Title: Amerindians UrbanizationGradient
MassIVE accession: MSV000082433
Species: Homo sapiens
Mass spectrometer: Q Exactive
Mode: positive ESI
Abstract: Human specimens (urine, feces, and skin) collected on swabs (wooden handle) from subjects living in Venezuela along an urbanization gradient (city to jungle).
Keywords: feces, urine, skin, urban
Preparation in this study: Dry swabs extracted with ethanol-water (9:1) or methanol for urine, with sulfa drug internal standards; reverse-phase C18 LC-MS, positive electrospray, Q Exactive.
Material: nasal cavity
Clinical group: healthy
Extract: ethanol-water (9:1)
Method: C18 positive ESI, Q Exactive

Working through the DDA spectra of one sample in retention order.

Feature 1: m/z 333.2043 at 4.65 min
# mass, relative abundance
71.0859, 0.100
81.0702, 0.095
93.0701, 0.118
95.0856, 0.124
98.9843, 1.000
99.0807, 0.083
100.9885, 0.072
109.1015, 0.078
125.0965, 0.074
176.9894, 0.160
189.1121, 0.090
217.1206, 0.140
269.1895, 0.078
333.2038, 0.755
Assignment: Ion formula C18H30NaO4+; adduct and structure open. Another ion of the same compound would help confirm this.

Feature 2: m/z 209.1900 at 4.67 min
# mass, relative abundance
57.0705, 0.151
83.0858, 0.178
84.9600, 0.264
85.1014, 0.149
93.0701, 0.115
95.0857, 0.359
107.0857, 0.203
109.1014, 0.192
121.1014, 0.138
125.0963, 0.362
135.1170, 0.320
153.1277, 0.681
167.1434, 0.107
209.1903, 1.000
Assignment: Ion formula C14H25O+; adduct and structure open.

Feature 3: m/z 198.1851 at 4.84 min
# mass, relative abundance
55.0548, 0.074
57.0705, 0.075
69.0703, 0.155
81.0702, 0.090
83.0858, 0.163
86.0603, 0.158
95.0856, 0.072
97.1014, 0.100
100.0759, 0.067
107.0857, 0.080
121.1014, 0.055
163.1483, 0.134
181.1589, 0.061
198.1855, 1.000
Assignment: C12H24NO+; most likely C12H23NO as [M+H]+. No structure assigned.

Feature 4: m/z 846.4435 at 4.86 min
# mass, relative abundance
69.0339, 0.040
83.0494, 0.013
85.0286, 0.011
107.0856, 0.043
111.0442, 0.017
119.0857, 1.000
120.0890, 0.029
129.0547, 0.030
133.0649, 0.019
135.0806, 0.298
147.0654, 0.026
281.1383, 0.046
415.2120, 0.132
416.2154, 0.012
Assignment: Unknown.

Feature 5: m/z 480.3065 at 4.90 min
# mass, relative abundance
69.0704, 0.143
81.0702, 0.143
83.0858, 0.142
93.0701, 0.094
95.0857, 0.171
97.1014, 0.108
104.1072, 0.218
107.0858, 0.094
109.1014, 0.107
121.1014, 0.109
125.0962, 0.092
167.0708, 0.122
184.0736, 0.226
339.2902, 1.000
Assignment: Ion formula C23H47NO7P+; adduct and structure open. Likely class: Glycerophospholipids.

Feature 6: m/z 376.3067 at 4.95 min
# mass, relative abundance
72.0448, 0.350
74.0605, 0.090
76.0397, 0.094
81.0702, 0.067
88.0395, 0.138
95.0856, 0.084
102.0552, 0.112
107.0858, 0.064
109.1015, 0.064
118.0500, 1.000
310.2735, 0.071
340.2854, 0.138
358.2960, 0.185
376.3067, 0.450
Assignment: Ion formula C20H42NO5+; adduct and structure open. Likely class: Carboxylic acids and derivatives.

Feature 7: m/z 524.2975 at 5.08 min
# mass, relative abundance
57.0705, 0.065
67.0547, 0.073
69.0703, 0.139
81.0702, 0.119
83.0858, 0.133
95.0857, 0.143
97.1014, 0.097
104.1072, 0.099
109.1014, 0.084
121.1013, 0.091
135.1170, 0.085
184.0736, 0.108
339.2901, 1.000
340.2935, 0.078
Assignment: C24H47NO9P+; most likely C24H46NO9P as [M+H]+. No structure assigned. Likely class: Glycerophospholipids.

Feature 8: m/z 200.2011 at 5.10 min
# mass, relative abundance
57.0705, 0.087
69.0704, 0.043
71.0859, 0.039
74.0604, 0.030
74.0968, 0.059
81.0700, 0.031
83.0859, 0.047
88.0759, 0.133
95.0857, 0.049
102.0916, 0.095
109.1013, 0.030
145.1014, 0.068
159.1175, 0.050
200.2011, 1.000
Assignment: C12H26NO+; most likely C12H25NO as [M+H]+. No structure assigned. Likely class: Fatty Acyls.
Candidates for C12H25NO [M+H]+, with the chance of each: Dodecanamide, CCCCCCCCCCCC(N)=O, p=38% | N,N-Dimethyldecanamide, CCCCCCCCCC(=O)N(C)C, p=6% | something else, p=56%

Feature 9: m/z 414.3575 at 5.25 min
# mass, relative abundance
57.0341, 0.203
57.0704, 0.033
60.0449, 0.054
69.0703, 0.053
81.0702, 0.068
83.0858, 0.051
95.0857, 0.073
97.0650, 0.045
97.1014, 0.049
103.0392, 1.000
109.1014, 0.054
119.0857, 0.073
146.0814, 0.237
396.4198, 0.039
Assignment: Ion formula C24H48NO4+; adduct and structure open.

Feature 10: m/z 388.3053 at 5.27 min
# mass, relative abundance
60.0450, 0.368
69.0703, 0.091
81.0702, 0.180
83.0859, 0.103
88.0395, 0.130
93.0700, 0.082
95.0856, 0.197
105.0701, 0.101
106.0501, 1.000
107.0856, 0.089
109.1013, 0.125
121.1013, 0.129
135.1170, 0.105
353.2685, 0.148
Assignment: Tentative composition C21H42NO5+.

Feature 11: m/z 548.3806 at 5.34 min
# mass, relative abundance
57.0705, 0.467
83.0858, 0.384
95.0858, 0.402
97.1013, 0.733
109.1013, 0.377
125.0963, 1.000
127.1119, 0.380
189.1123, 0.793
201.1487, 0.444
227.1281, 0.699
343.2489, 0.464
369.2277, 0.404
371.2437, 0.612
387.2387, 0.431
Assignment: Ion formula C28H54NO9+; adduct and structure open.

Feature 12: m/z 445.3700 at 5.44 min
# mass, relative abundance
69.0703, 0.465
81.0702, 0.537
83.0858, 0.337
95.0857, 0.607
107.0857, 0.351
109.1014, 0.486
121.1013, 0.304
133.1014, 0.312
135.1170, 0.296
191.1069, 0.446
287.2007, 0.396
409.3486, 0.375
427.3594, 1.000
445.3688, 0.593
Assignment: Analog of Ergosterol peroxide (CC(C)C(C)C=CC(C)C1CCC2C1(C)CCC1C23C=CC2(CC(O)CCC12C)OO3); mass difference +16.0313, +CH4. (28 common, 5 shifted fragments) That gives C29H48O3 ([M+H]+). The scaffold is a hypothesis.
